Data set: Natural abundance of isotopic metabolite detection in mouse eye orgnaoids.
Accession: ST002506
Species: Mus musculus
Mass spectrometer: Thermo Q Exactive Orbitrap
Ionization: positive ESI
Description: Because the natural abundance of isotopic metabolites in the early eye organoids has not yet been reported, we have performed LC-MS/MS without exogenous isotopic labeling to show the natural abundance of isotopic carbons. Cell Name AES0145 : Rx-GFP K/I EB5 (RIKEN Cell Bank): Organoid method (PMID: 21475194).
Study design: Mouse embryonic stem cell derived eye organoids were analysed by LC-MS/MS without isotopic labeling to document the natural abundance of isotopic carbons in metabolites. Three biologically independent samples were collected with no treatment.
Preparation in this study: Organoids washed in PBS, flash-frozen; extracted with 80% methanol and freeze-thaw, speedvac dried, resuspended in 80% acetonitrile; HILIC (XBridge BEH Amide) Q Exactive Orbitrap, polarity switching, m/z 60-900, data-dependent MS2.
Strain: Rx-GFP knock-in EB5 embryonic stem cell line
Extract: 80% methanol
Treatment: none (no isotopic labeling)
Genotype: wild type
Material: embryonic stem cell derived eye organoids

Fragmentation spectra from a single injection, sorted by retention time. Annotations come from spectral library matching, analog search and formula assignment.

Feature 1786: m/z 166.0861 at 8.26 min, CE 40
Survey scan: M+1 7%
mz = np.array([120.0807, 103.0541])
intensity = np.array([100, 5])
annotation = ["C8H10N+ (CH2O2 lost)", "C8H7+ (CH5NO2 lost)"]
Call: Level 2: Phenylalanine | C9H11NO2 | [M+H]+ | NC(Cc1ccccc1)C(=O)O

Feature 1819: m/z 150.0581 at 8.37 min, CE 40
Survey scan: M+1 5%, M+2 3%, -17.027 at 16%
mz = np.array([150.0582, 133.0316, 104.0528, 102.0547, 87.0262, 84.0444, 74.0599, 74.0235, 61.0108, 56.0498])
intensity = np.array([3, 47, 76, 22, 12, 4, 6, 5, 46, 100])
annotation = ["C5H12NO2S+ precursor", "C5H9O2S+ (NH3 lost)", "C4H10NS+ (CH2O2 lost)", "C4H8NO2+ (CH4S lost)", "C4H7S+ (CH5NO2 lost)", "C4H6NO+ (CH6OS lost)", "C3H8NO+ (C2H4OS lost)", "C2H4NO2+ (C3H8S lost)", "C2H5S+ (C3H7NO2 lost)", "C3H6N+ (C2H6O2S lost)"]
Call: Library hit: Methionine; C5H11NO2S; [M+H]+; CSCCC(N)C(=O)O. Compound class: Carboxylic acids and derivatives.

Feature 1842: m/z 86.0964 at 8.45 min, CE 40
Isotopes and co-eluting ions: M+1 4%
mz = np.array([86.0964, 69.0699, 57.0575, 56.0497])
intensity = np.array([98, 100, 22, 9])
annotation = ["C5H12N+ precursor", "C5H9+ (NH3 lost)", "", "C3H6N+ (C2H6 lost)"]
Call: Ion formula C5H12N+; adduct and structure open. May be an in-source fragment. Confidence 1.00.

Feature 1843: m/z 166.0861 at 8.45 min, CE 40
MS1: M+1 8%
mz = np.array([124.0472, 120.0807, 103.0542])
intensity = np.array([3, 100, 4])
annotation = ["", "C8H10N+ phenylalanine immonium", "C8H7+ (CH5NO2 lost)"]
Call: Phenylalanine, NC(Cc1ccccc1)C(=O)O; C9H11NO2, [M+H]+. No standard was run. Likely class: Carboxylic acids and derivatives. Confidence 0.94.
Structure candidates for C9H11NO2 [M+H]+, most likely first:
0.94 Phenylalanine, NC(Cc1ccccc1)C(=O)O
0.06 something else

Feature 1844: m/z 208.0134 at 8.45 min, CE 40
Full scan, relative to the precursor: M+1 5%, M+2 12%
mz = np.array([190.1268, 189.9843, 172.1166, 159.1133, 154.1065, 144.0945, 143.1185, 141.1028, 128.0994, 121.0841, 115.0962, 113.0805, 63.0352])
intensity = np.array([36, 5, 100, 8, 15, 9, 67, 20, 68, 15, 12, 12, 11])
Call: Unknown.

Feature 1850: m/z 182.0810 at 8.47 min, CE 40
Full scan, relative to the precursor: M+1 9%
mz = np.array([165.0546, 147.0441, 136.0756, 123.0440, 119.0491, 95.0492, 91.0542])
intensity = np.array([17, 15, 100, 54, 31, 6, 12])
annotation = ["C9H9O3+ (NH3 lost)", "C9H7O2+ (H2O + NH3 lost)", "C8H10NO+ (CH2O2 lost)", "C7H7O2+ (C2H5NO lost)", "C8H7O+ (CH5NO2 lost)", "C6H7O+ (C3H5NO2 lost)", "C7H7+ (C2H5NO3 lost)"]
Call: Putatively Tyrosine (C9H11NO3, [M+H]+): NC(Cc1ccc(O)cc1)C(=O)O

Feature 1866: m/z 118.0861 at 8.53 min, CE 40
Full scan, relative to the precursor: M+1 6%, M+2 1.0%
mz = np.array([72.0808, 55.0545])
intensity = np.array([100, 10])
annotation = ["C4H10N+ (CH2O2 lost)", "C4H7+ (CH5NO2 lost)"]
Call: Ion formula C5H12NO2+; adduct and structure open. Confidence 1.00.

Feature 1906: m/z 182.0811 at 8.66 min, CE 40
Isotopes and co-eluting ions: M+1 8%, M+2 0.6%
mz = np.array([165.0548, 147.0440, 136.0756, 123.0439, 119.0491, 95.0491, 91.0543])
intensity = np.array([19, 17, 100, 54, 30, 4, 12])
annotation = ["C9H9O3+ (NH3 lost)", "C9H7O2+ (H2O + NH3 lost)", "C8H10NO+ (CH2O2 lost)", "C7H7O2+ (C2H5NO lost)", "C8H7O+ (CH5NO2 lost)", "C6H7O+ (C3H5NO2 lost)", "C7H7+ (C2H5NO3 lost)"]
Call: Putatively Tyrosine (C9H11NO3, [M+H]+): NC(Cc1ccc(O)cc1)C(=O)O. Belongs to Organic acids and derivatives > Carboxylic acids and derivatives.

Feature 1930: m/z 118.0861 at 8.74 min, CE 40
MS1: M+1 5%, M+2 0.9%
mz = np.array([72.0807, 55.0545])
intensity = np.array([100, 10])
annotation = ["C4H10N+ (CH2O2 lost)", "C4H7+ (CH5NO2 lost)"]
Call: Ion formula C5H12NO2+; adduct and structure open. Likely class: Carboxylic acids and derivatives. Confidence 1.00.

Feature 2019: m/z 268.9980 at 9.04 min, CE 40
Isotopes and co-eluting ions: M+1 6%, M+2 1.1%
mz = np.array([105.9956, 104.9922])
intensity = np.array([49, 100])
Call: No confident match or formula.

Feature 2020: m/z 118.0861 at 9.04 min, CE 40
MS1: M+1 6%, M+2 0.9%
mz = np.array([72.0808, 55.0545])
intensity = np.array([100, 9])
annotation = ["C4H10N+ (CH2O2 lost)", "C4H7+ (CH5NO2 lost)"]
Call: Ion formula C5H12NO2+; adduct and structure open. Likely class: Carboxylic acids and derivatives. Confidence 1.00.

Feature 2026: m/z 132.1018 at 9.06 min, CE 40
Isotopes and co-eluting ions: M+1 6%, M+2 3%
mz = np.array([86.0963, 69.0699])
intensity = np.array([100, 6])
annotation = ["C5H12N+ (CH2O2 lost)", "C5H9+ (CH5NO2 lost)"]
Call: Ion C6H14NO2+, likely [M+H]+ of C6H13NO2; structure open. Likely class: Carboxylic acids and derivatives. Confidence 0.99.
Structure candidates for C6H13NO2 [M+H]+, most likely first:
0.23 Isoleucine, CCC(C)C(N)C(=O)O
0.12 Leucine, CC(C)CC(N)C(=O)O
0.04 Norleucine, CCCCC(N)C(=O)O
0.61 something else

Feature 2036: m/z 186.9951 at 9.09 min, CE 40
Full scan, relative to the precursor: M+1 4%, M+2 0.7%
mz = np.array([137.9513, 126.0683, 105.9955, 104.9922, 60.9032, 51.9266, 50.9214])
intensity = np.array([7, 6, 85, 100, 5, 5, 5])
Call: No annotation.

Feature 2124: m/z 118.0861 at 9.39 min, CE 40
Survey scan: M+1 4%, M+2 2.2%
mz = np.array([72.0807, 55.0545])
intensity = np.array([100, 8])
annotation = ["C4H10N+ (CH2O2 lost)", "C4H7+ (CH5NO2 lost)"]
Call: Ion formula C5H12NO2+; adduct and structure open. Likely class: Carboxylic acids and derivatives. Confidence 1.00.

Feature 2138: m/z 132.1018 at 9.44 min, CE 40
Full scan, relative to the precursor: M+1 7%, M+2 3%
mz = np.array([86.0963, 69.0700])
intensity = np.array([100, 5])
annotation = ["C5H12N+ (CH2O2 lost)", "C5H9+ (CH5NO2 lost)"]
Call: Ion C6H14NO2+, likely [M+H]+ of C6H13NO2; structure open. Likely class: Carboxylic acids and derivatives. Confidence 0.99.
Structure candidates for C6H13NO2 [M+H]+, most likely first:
0.23 Isoleucine, CCC(C)C(N)C(=O)O
0.12 Leucine, CC(C)CC(N)C(=O)O
0.04 Norleucine, CCCCC(N)C(=O)O
0.61 something else

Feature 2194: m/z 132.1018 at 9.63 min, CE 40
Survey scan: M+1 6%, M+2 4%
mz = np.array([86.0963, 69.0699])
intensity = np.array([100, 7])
annotation = ["C5H12N+ (CH2O2 lost)", "C5H9+ (CH5NO2 lost)"]
Call: Ion C6H14NO2+, likely [M+H]+ of C6H13NO2; structure open. Likely class: Carboxylic acids and derivatives. Confidence 0.99.
Structure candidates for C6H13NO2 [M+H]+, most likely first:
0.23 Isoleucine, CCC(C)C(N)C(=O)O
0.12 Leucine, CC(C)CC(N)C(=O)O
0.04 Norleucine, CCCCC(N)C(=O)O
0.61 something else

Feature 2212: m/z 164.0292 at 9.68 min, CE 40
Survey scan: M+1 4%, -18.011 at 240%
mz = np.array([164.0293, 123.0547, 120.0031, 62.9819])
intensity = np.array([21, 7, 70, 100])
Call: Unknown.

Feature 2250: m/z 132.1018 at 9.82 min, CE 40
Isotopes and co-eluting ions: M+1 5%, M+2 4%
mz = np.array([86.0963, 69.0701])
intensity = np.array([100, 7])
annotation = ["C5H12N+ (CH2O2 lost)", "C5H9+ (CH5NO2 lost)"]
Call: Ion C6H14NO2+, likely [M+H]+ of C6H13NO2; structure open. Likely class: Carboxylic acids and derivatives. Confidence 0.99.
Structure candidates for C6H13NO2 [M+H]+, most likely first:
0.23 Isoleucine, CCC(C)C(N)C(=O)O
0.12 Leucine, CC(C)CC(N)C(=O)O
0.04 Norleucine, CCCCC(N)C(=O)O
0.61 something else

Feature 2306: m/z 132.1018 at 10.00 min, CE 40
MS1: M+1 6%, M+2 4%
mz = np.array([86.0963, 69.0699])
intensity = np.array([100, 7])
annotation = ["C5H12N+ (CH2O2 lost)", "C5H9+ (CH5NO2 lost)"]
Call: Ion C6H14NO2+, likely [M+H]+ of C6H13NO2; structure open. Confidence 0.99.
Structure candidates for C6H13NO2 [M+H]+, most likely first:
0.23 Isoleucine, CCC(C)C(N)C(=O)O
0.12 Leucine, CC(C)CC(N)C(=O)O
0.04 Norleucine, CCCCC(N)C(=O)O
0.61 something else

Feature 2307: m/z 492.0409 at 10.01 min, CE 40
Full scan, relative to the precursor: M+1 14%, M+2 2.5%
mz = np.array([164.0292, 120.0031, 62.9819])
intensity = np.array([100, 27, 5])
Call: No confident match or formula.

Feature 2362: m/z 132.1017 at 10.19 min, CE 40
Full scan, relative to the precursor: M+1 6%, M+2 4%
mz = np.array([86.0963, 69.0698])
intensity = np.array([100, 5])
annotation = ["C5H12N+ (CH2O2 lost)", "C5H9+ (CH5NO2 lost)"]
Call: Ion C6H14NO2+, likely [M+H]+ of C6H13NO2; structure open. Confidence 0.99.
Structure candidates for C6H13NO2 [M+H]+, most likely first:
0.23 Isoleucine, CCC(C)C(N)C(=O)O
0.12 Leucine, CC(C)CC(N)C(=O)O
0.04 Norleucine, CCCCC(N)C(=O)O
0.61 something else

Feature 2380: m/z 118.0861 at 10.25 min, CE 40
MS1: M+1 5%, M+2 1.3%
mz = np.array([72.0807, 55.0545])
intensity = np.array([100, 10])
annotation = ["C4H10N+ (CH2O2 lost)", "C4H7+ (CH5NO2 lost)"]
Call: Ion formula C5H12NO2+; adduct and structure open. Likely class: Carboxylic acids and derivatives. Confidence 1.00.

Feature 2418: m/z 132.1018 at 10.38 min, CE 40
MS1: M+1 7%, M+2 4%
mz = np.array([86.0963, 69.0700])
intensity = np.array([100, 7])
annotation = ["C5H12N+ (CH2O2 lost)", "C5H9+ (CH5NO2 lost)"]
Call: Ion C6H14NO2+, likely [M+H]+ of C6H13NO2; structure open. Likely class: Carboxylic acids and derivatives. Confidence 0.99.
Structure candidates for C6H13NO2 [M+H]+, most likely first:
0.23 Isoleucine, CCC(C)C(N)C(=O)O
0.12 Leucine, CC(C)CC(N)C(=O)O
0.04 Norleucine, CCCCC(N)C(=O)O
0.61 something else

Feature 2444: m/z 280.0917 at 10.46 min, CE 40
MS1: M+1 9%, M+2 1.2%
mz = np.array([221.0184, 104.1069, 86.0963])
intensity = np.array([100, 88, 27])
annotation = ["C5H11NaO6P+ from *CCOP(=O)([O-])OCC(O)CO", "C5H14NO+ choline", "C5H12N+"]
Call: Glycero-3-phosphocholine, C8H20NO6P, [M+Na]+, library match (level 2). SMILES C(O)(CO)COP(=O)([O-])OCC[N+](C)(C)C

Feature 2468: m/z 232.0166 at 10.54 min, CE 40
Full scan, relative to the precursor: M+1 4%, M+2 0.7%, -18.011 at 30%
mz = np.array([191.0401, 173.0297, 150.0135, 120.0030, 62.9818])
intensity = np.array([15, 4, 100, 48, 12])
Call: Unknown.

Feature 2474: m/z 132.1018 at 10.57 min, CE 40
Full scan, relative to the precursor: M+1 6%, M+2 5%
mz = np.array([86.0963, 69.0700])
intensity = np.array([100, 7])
annotation = ["C5H12N+ (CH2O2 lost)", "C5H9+ (CH5NO2 lost)"]
Call: Ion C6H14NO2+, likely [M+H]+ of C6H13NO2; structure open. Likely class: Carboxylic acids and derivatives. Confidence 0.99.
Structure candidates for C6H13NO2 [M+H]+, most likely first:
0.23 Isoleucine, CCC(C)C(N)C(=O)O
0.12 Leucine, CC(C)CC(N)C(=O)O
0.04 Norleucine, CCCCC(N)C(=O)O
0.61 something else

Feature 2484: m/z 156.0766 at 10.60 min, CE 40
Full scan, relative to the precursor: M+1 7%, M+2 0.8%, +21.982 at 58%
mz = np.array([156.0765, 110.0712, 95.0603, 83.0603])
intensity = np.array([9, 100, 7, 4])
annotation = ["C6H10N3O2+ precursor", "C5H8N3+ histidine immonium", "C5H7N2+ (CH3NO2 lost)", "C4H7N2+ from *Cc1cnc[nH]1"]
Call: Level 2: histidine | C6H9N3O2 | [M+H]+ | OC(=O)C(N)Cc1cnc[nH]1. Belongs to Carboxylic acids and derivatives.

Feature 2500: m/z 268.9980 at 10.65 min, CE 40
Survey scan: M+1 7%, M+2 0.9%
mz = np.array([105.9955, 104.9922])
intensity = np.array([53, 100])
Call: Not annotated.

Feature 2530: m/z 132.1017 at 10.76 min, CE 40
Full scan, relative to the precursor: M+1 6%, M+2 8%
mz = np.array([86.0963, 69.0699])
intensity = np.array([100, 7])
annotation = ["C5H12N+ (CH2O2 lost)", "C5H9+ (CH5NO2 lost)"]
Call: Ion C6H14NO2+, likely [M+H]+ of C6H13NO2; structure open. Likely class: Carboxylic acids and derivatives. Confidence 0.99.
Structure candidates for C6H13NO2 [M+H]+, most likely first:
0.23 Isoleucine, CCC(C)C(N)C(=O)O
0.12 Leucine, CC(C)CC(N)C(=O)O
0.04 Norleucine, CCCCC(N)C(=O)O
0.61 something else

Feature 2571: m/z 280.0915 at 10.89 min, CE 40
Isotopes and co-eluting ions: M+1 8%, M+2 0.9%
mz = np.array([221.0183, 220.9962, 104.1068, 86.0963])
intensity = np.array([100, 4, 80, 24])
annotation = ["C5H11NaO6P+ from *CCOP(=O)([O-])OCC(O)CO", "", "C5H14NO+ choline", "C5H12N+"]
Call: [M+Na]+, C8H20NO6P, C[N+](C)(C)CCOP(=O)([O-])OCC(O)CO, Glycero-3-phosphocholine [level 2]. Class: Glycerophospholipids.

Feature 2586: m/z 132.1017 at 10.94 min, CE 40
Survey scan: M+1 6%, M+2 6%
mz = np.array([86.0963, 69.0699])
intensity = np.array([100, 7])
annotation = ["C5H12N+ (CH2O2 lost)", "C5H9+ (CH5NO2 lost)"]
Call: Ion C6H14NO2+, likely [M+H]+ of C6H13NO2; structure open. Likely class: Carboxylic acids and derivatives. Confidence 0.99.
Structure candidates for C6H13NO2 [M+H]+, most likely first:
0.23 Isoleucine, CCC(C)C(N)C(=O)O
0.12 Leucine, CC(C)CC(N)C(=O)O
0.04 Norleucine, CCCCC(N)C(=O)O
0.61 something else

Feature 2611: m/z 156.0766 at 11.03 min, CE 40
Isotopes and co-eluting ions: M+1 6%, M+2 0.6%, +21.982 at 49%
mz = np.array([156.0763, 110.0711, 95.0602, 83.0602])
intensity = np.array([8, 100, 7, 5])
annotation = ["C6H10N3O2+ precursor", "C5H8N3+ histidine immonium", "C5H7N2+ (CH3NO2 lost)", "C4H7N2+ from *Cc1cnc[nH]1"]
Call: C6H9N3O2, seen as [M+H]+. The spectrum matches histidine, n1c[nH]c(CC(N)C(=O)O)c1 (MSI level 2).

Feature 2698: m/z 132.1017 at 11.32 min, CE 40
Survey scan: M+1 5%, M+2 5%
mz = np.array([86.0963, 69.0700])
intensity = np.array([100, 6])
annotation = ["C5H12N+ (CH2O2 lost)", "C5H9+ (CH5NO2 lost)"]
Call: Ion C6H14NO2+, likely [M+H]+ of C6H13NO2; structure open. Likely class: Carboxylic acids and derivatives. Confidence 0.99.
Structure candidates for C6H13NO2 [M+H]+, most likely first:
0.23 Isoleucine, CCC(C)C(N)C(=O)O
0.12 Leucine, CC(C)CC(N)C(=O)O
0.04 Norleucine, CCCCC(N)C(=O)O
0.61 something else
